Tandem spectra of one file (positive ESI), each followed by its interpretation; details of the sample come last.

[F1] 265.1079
    "205.0873","999" C12H13O3+
    "173.0592","375" C11H9O2+
    "217.0889","268"
    "190.0635","198"
    "206.0908","176"
    "223.1008","143"
    "235.0943","142" C13H15O4+
    "265.1062","129" C14H17O5+ precursor
    "174.0648","109"
    "209.1177","87" C12H17O3+
    "203.0694","79" C12H11O3+
    "145.0667","56"
    "249.1505","55"
    "249.1098","39"
    "247.1009","37"
    "207.1029","35"
    "218.0906","33"
    "224.1016","28"
    "207.1439","28"
    "191.0702","28"
    "189.1019","26"
    "156.0628","26"
    "185.1206","23"
    "129.0984","23"
    "191.1111","23"
    "225.0209","22"
    "236.0988","21"
Result: The ion is C14H17O5+. Retention time: 185 s.

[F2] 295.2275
    "277.2159","999" C18H29O2+
    "295.2262","705" C18H31O3+ precursor
    "278.2179","164"
    "179.1441","149" C12H19O+
    "107.0871","97"
    "95.0844","89" C7H11+
    "151.1126","89" C10H15O+
    "99.0820","88"
    "133.1003","65" C10H13+
    "147.1198","64"
    "189.1137","59"
    "259.2085","59"
    "165.1334","55"
    "149.1322","53" C11H17+
    "231.2068","51"
    "161.1278","47"
    "279.2200","46"
    "175.1493","44"
    "81.0687","44" C6H9+
    "125.0924","42"
    "135.1137","39"
    "119.0871","37"
    "193.1643","36"
    "190.1178","35"
    "113.0929","34"
    "171.1370","33"
    "171.1197","33"
    "163.1451","32"
    "121.0993","31"
    "111.0818","29"
    "180.1414","29"
    "222.1560","28"
    "91.0553","28"
    "139.0739","27"
    "211.1254","26"
    "97.9097","26"
Result: C18H31O3+; most likely C18H30O3 as [M+H]+. No structure assigned. Retention time: 250 s.

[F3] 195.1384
    "195.1386","999" C12H19O2+ precursor
    "149.1325","257" C11H17+
    "159.1217","180"
    "133.1059","137"
    "135.1220","120"
    "81.0694","117" C6H9+
    "107.0845","105" C8H11+
    "177.1283","100" C12H17O+
    "123.1175","81" C9H15+
    "91.0538","80" C7H7+
    "83.0864","70" C6H11+
    "95.0865","63" C7H11+
    "136.1227","61"
    "121.1005","58" C9H13+
    "118.0720","51"
    "93.0698","48" C7H9+
    "97.0964","48"
    "123.0796","48" C8H11O+
    "134.1058","47"
    "168.1485","47"
    "95.0475","40"
    "109.1023","40" C8H13+
    "131.0856","40" C10H11+
    "153.9480","40"
    "154.0971","36"
    "167.1459","34"
    "113.0596","33" C6H9O2+
    "147.1193","32"
    "151.1009","32"
    "105.0690","27" C8H9+
    "178.1356","25"
    "87.0063","12"
Result: The ion is C12H19O2+. Retention time: 251 s.

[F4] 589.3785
    "277.1826","999" C14H29O3S+
    "221.1189","314" C10H21O3S+
    "207.1054","293" C9H19O3S+
    "193.0913","236"
    "179.0741","168" C7H15O3S+
    "97.1010","127" C7H13+
    "295.1923","120"
    "125.1326","112" C9H17+
    "85.1012","111" C6H13+
    "99.1164","104" C7H15+
    "278.1859","98"
    "235.1362","87" C11H23O3S+
    "113.1310","81" C8H17+
    "139.1455","74"
    "239.1277","70" C13H19O4+
    "111.1186","69"
    "165.0604","67"
    "587.3557","56"
    "225.1184","56"
    "195.2119","55" C14H27+
    "222.1245","53"
    "297.1805","39"
    "205.0799","36"
    "293.1780","36"
    "293.2109","35"
    "201.1287","33"
    "195.0854","32"
    "396.1695","31"
    "575.3871","31"
    "183.0687","30"
    "208.1126","29"
    "589.3699","29"
    "100.1230","29"
    "223.1158","28"
    "587.4035","27"
    "183.0982","26"
Result: The ion is C28H61O8S2+. Retention time: 288 s.

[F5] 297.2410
    "279.2325","999" C18H31O2+
    "297.2414","904" C18H33O3+ precursor
    "280.2679","259"
    "257.2423","252"
    "277.2176","249"
    "281.2094","194" C17H29O3+
    "239.2374","185" C16H31O+
    "167.1088","151"
    "125.0938","143"
    "93.0701","116" C7H9+
    "123.1160","114" C9H15+
    "243.2124","114"
    "280.2404","112"
    "261.2363","110"
    "95.0875","97"
    "135.1206","96"
    "241.1919","92"
    "165.1267","82" C11H17O+
    "97.1018","79" C7H13+
    "83.0454","75"
    "173.1339","73"
    "261.1851","72"
    "262.2202","67"
    "196.1478","65"
    "161.1302","64"
    "133.0996","63"
    "127.1122","59" C8H15O+
    "163.1103","58" C11H15O+
    "183.1007","58" C10H15O3+
    "193.1323","58"
    "237.8886","58"
    "189.1131","57"
    "234.1825","57"
    "191.1806","55" C14H23+
    "236.1897","55"
    "127.0715","54"
Result: The ion is C18H33O3+. Retention time: 319 s.

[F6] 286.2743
    "268.2644","999" C17H34NO+
    "269.2773","146"
    "251.2480","125"
    "201.0564","114"
    "171.1218","104"
    "139.1439","93"
    "197.1957","84"
    "284.2544","80"
    "121.0989","77"
    "250.2533","73" C17H32N+
    "269.2095","73"
    "191.1765","72"
    "239.1542","66"
    "241.2240","66"
    "286.2723","65" C17H36NO2+ precursor
    "244.2381","64"
    "221.1510","58"
    "249.2164","54"
    "237.2239","39"
    "268.8816","38"
    "224.2083","35"
    "119.0781","27"
    "226.2192","27"
    "269.3151","27"
    "203.7904","26"
    "249.8087","24"
Result: C17H36NO2+; most likely C17H35NO2 as [M+H]+. No structure assigned. Retention time: 321 s.

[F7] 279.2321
    "279.2314","999" C18H31O2+ precursor
    "95.0855","306" C7H11+
    "109.1021","236" C8H13+
    "123.1175","120" C9H15+
    "223.1699","111" C14H23O2+
    "209.1531","95" C13H21O2+
    "163.1166","86"
    "111.1182","53"
    "137.1344","53"
    "261.2179","52"
    "181.1237","48"
    "173.1334","43"
    "97.1023","36" C7H13+
    "191.1459","36"
    "164.1232","35"
    "195.1422","35"
    "262.2253","34"
    "163.1436","32"
    "179.1041","30"
    "197.1643","29"
    "179.1510","27"
    "195.0998","27"
    "217.1930","27" C16H25+
    "175.1555","26"
    "240.2376","26"
    "93.0695","26" C7H9+
    "117.0679","25"
    "180.1457","25"
    "205.0773","24"
    "107.0858","24" C8H11+
    "98.1007","23"
    "131.0910","23"
    "145.0964","23"
    "151.1472","23" C11H19+
    "277.2148","23"
    "152.1530","23"
Result: The ion is C18H31O2+. Retention time: 355 s.

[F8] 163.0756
    "163.0760","999" C10H11O2+ precursor
    "105.0341","335" C7H5O+
    "106.0369","31"
Result: The ion is C10H11O2+. Retention time: 367 s.
Chance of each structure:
  38% Allyl benzoate, C=CCOC(=O)c1ccccc1 as [M+H]+
  11% Benzoylacetone, CC(=O)CC(=O)c1ccccc1 as [M+H]+
  6% 3-hydroxypropyl benzoate, O=C(OCCCO)c1ccccc1 as [M+H-H2O]+
  45% something else

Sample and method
Organism: Homo sapiens
MS platform: maXis
Preparation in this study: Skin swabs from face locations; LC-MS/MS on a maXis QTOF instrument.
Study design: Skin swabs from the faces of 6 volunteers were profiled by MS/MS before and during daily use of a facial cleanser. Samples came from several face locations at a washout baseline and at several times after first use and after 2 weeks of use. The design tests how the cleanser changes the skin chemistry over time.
Treatment: Colgate facial cleanser
Time: day 14, 24 hours after use
Material: facial skin swab
Dataset: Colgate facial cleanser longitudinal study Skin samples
Keywords: Facial cleanser, skin, temporal
Repository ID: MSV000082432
